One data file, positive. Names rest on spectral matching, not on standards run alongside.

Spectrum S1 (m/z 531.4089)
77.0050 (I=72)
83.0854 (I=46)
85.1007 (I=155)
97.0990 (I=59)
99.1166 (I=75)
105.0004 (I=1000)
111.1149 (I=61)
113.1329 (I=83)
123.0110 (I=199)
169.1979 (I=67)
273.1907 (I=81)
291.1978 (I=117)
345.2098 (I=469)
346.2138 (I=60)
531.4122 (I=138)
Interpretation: [M+H]+ of C30H58O5S; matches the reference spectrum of C(CCC)CC(O)CCCCCCOC(=O)CCSCCC(=O)OCCCCCCCCCCCC. Chain, branch and double-bond positions are not determined. It comes off at 8.7 min.
Annotated peaks: 77.0050 C2H5OS+; 83.0854 C6H11+; 85.1007 C6H13+; 99.1166 C7H15+; 105.0004 C3H5O2S+; 113.1329 C8H17+; 123.0110 C3H7O3S+; 291.1978 C15H31O3S+; 345.2098 C18H33O4S+; 531.4122 C30H59O5S+ (precursor)

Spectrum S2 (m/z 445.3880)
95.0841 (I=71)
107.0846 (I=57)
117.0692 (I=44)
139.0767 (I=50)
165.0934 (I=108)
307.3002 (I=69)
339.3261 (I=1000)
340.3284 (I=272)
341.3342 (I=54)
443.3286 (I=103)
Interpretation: Unassigned. It comes off at 8.3 min.

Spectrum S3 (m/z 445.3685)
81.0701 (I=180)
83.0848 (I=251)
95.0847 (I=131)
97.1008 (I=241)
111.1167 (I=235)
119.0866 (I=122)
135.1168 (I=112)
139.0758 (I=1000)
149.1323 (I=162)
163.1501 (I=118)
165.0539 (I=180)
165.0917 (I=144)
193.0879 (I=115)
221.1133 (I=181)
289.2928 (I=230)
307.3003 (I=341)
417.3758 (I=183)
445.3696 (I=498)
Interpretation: Composition C29H49O3+; not identified further. It comes off at 8.5 min.
Annotated peaks: 81.0701 C6H9+; 83.0848 C6H11+; 95.0847 C7H11+; 97.1008 C7H13+; 111.1167 C8H15+; 135.1168 C10H15+; 139.0758 C8H11O2+; 149.1323 C11H17+; 165.0539 C9H9O3+; 165.0917 C10H13O2+; 307.3003 C21H39O+; 445.3696 C29H49O3+ (precursor)

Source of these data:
Organism or sample type: Homo sapiens
Instrument: maXis
Preparation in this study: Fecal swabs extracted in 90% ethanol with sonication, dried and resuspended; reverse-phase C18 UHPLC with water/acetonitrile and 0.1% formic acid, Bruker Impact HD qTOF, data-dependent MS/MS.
Extract: 90% ethanol
Material: feces (swab extract)
Study: AMG 500 09202016
